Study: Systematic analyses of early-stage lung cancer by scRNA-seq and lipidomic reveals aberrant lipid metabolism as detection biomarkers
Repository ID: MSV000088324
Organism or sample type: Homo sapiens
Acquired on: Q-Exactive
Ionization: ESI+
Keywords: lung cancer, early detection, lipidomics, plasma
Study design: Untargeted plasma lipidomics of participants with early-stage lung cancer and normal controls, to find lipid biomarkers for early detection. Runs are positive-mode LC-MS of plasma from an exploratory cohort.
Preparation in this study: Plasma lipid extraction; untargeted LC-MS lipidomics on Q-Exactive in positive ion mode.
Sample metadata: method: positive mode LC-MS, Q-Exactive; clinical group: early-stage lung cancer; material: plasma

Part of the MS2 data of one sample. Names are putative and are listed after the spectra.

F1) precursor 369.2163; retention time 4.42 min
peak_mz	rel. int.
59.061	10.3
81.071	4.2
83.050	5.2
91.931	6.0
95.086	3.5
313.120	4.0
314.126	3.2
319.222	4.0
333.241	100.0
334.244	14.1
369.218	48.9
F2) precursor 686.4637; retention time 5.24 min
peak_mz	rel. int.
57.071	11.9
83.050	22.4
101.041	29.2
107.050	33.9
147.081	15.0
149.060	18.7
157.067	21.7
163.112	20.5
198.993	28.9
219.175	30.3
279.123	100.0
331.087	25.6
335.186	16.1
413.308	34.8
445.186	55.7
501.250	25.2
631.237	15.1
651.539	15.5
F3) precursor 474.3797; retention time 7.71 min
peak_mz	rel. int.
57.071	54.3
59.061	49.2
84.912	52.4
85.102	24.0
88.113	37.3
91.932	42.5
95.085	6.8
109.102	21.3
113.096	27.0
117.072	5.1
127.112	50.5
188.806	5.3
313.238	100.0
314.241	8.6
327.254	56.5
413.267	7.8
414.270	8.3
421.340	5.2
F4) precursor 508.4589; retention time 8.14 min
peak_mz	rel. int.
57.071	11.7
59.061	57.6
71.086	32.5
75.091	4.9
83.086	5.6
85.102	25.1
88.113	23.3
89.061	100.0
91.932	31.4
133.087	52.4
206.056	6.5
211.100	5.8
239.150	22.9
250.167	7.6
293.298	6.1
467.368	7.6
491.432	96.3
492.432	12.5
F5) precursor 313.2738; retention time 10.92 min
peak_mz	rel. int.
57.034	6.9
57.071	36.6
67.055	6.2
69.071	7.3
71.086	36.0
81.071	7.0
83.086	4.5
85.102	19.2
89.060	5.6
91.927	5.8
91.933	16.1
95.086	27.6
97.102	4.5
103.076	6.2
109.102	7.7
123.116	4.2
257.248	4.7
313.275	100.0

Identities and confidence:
F1 (369.2163): Ion C19H35ClNaO3+, likely [M+Na]+ of C19H35ClO3; structure open.
Annotated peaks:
- 81.071 = C6H9+
- 83.050 = C5H7O+
- 333.241 = C19H34NaO3+
- 369.218 = precursor
F2 (686.4637): Ion C40H64NO8+, likely [M+NH4]+ of C40H60O8; structure open.
Annotated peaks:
- 57.071 = C4H9+
- 83.050 = C5H7O+
- 107.050 = C7H7O+
- 147.081 = C10H11O+
- 149.060 = C9H9O2+
- 163.112 = C11H15O+
- 219.175 = C15H23O+
- 279.123 = C15H19O5+
- 335.186 = C19H27O5+
- 413.308 = C27H41O3+
- 445.186 = C24H29O8+
- 501.250 = C28H37O8+
Chance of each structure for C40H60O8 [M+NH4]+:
- 0.18 CC(C)(C)c1cc(CCC(=O)OCC2(COC(=O)CCc3cc(C(C)(C)C)c(O)c(C(C)(C)C)c3)COCOC2)cc(C(C)(C)C)c1O (in silico)
- 0.03 CC(COC=O)(COC(=O)CCc1cc(C(C)(C)C)c(O)c(C(C)(C)C)c1)COC(=O)CCc1cc(C(C)(C)C)c(O)c(C(C)(C)C)c1
- 0.79 other
F3 (474.3797): The ion is C26H52NO6+.
Annotated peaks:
- 57.071 = C4H9+
- 85.102 = C6H13+
- 95.085 = C7H11+
- 109.102 = C8H13+
- 113.096 = C7H13O+
- 127.112 = C8H15O+
- 313.238 = C18H33O4+
- 327.254 = C19H35O4+
F4 (508.4589): The ion is C28H62NO6+.
Annotated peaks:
- 57.071 = C4H9+
- 71.086 = C5H11+
- 83.086 = C6H11+
- 85.102 = C6H13+
- 239.150 = C10H23O6+
- 250.167 = C11H24NO5+
- 491.432 = C28H59O6+
F5 (313.2738): Lipid MG 16:0 (C19H38O4, [M+H-H2O]+); chains and positions are not fixed.
Annotated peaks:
- 57.034 = C3H5O+
- 57.071 = C4H9+
- 67.055 = C5H7+
- 69.071 = C5H9+
- 71.086 = C5H11+
- 81.071 = C6H9+
- 83.086 = C6H11+
- 85.102 = C6H13+
- 95.086 = C7H11+
- 97.102 = C7H13+
- 103.076 = C5H11O2+
- 109.102 = C8H13+
- 123.116 = C9H15+
- 257.248 = C16H33O2+
- 313.275 = precursor
